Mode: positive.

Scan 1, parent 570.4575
131.0704[0.023] 133.0860[1.000][C6H13O3+] 177.1123[0.291][C8H17O4+] 221.1386[0.039] 239.1491[0.023] 283.1754[0.035] 327.2019[0.049][C14H31O8+] 371.2281[0.178][C16H35O9+]
Interpretation: Likely formula C29H60O9 ([M+NH4]+, ion C29H64NO9+). Class: Organooxygen compounds. RT 7.4 min.
Candidates for C29H60O9 [M+NH4]+, with the chance of each: CCCCCCCCCCCC(C)OCCOCCOCCOCCOCCOCCOCCOCCO, p=0.27 | CCCCCCCCCCCCCOCCOCCOCCOCCOCCOCCOCCOCCO, p=0.18 | none of these, p=0.55

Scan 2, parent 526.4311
133.0861[1.000] 177.1124[0.280] 195.1230[0.027] 221.1387[0.039] 239.1494[0.056][C10H23O6+] 283.1755[0.072][C12H27O7+] 327.2020[0.320][C14H31O8+]
Interpretation: Likely formula C27H56O8 ([M+NH4]+, ion C27H60NO8+). Class: Organooxygen compounds. RT 7.5 min.
Candidates for C27H56O8 [M+NH4]+, with the chance of each: CCCCCCCCCCCCCOCCOCCOCCOCCOCCOCCOCCO, p=0.17 | CCCCCCCCCCCC(C)OCCOCCOCCOCCOCCOCCOCCO (in silico), p=0.09 | none of these, p=0.74

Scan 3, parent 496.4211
95.0852[0.022] 109.1014[0.020] 133.0861[1.000] 151.0963[0.021] 177.1124[0.295] 195.1231[0.085][C8H19O5+] 239.1492[0.084][C10H23O6+] 283.1754[0.574][C12H27O7+]
Interpretation: Likely formula C26H54O7 ([M+NH4]+, ion C26H58NO7+). Class: Organooxygen compounds. RT 8.6 min.
Candidates for C26H54O7 [M+NH4]+, with the chance of each: 3,6,9,12,15,18-Hexaoxadotriacontan-1-ol, CCCCCCCCCCCCCCOCCOCCOCCOCCOCCOCCO, p=0.43 | CCCCCCCCCCCCC(C)OCCOCCOCCOCCOCCOCCO (in silico), p=0.07 | none of these, p=0.50

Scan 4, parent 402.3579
98.0963[0.022] 156.1385[0.170][C9H18NO+] 174.1491[0.946][C9H20NO2+] 269.2480[0.608][C17H33O2+] 384.3479[0.053][C23H46NO3+ loss of H2O] 402.3584[1.000][C23H48NO4+ precursor]
Interpretation: Likely formula C23H47NO4 ([M+H]+, ion C23H48NO4+). RT 10.1 min.

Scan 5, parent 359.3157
95.0852[0.320][C7H11+] 102.9360[0.162] 109.1008[0.300][C8H13+] 132.0376[0.163] 174.1495[0.166] 285.2788[0.213][C18H37O2+ loss of C3H6O2] 301.8510[0.183] 323.1801[0.170] 341.3045[1.000][C21H41O3+ loss of H2O] 342.4226[0.176]
Interpretation: [M+H]+ of MG 18:0, C21H42O4. RT 11.6 min.

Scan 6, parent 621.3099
215.1432[0.143][C15H19O+] 223.0521[0.208][C11H12O3P+] 271.2060[0.269][C19H27O+] 279.1146[0.250][C15H20O3P+] 335.1772[0.154][C19H28O3P+] 433.1541[0.262][C19H31O7P2+] 453.1231[0.237][C21H27O7P2+] 509.1855[0.493][C25H35O7P2+] 565.2487[0.061][C29H43O7P2+ loss of C4H8] 621.3112[1.000][C33H51O7P2+ precursor]
Interpretation: Likely formula C33H50O7P2 ([M+H]+, ion C33H51O7P2+). Class: Benzene and substituted derivatives. RT 12.1 min.
Candidates for C33H50O7P2 [M+H]+, with the chance of each: CC(C)(C)c1ccc(OP2OCC3(CO2)COP(=O)(Oc2ccc(C(C)(C)C)cc2C(C)(C)C)OC3)c(C(C)(C)C)c1, p=0.30 | CC(C)(C)c1ccc(OP2(=O)OCC3(CO2)COP(=O)(c2ccc(C(C)(C)C)cc2C(C)(C)C)OC3)c(C(C)(C)C)c1 (in silico), p=0.04 | none of these, p=0.66

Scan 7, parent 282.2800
97.1010[0.047][C7H13+] 111.1168[0.040][C8H15+] 114.0913[0.049][C6H12NO+] 128.1072[0.042][C7H14NO+] 135.1171[0.043][C10H15+] 142.1228[0.036][C8H16NO+] 149.1326[0.048][C11H17+] 247.2424[0.214][C18H31+ loss of H2O + NH3] 265.2530[0.228][C18H33O+ loss of NH3] 282.2794[1.000][C18H36NO+ precursor]
Interpretation: [M+H]+ of FA 18:1 amide, C18H35NO; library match, given at the level the spectrum supports. Compound class: fatty acid amide. RT 13.8 min.

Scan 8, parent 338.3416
95.0853[0.154][C7H11+] 97.1010[0.239][C7H13+] 109.1012[0.140][C8H13+] 111.1168[0.170][C8H15+] 114.0913[0.153][C6H12NO+] 135.1170[0.174][C10H15+] 149.1326[0.163][C11H17+] 303.3049[0.331][C22H39+ loss of H2O + NH3] 321.3156[0.312][C22H41O+ loss of NH3] 338.3420[1.000][C22H44NO+ precursor]
Interpretation: Likely formula C22H43NO ([M+H]+, ion C22H44NO+). Class: Fatty Acyls. RT 14.4 min.

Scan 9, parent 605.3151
159.0805[0.094][C11H11O+] 213.1640[0.116][C16H21+] 215.1432[0.266][C15H19O+] 223.0520[0.239][C11H12O3P+] 271.2059[0.516][C19H27O+] 279.1144[1.000][C15H20O3P+] 297.1252[0.136] 335.1771[0.404][C19H28O3P+] 343.0859[0.097] 605.3162[0.440][C33H51O6P2+ precursor]
Interpretation: C33H50O6P2, seen as [M+H]+. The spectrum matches Bis (2,4-di-tert-butylphenyl) pentaerythritol diphosphite, CC(C)(C)c1ccc(OP2OCC3(CO2)COP(Oc2ccc(C(C)(C)C)cc2C(C)(C)C)OC3)c(C(C)(C)C)c1 (MSI level 2). RT 20.3 min.

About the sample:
Sample origin: Homo sapiens
Instrument: LTQ Velos ETD
Material: cerebrospinal fluid
Clinical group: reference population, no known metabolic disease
Method: LC-MS/MS lipidomics, positive mode
Dataset: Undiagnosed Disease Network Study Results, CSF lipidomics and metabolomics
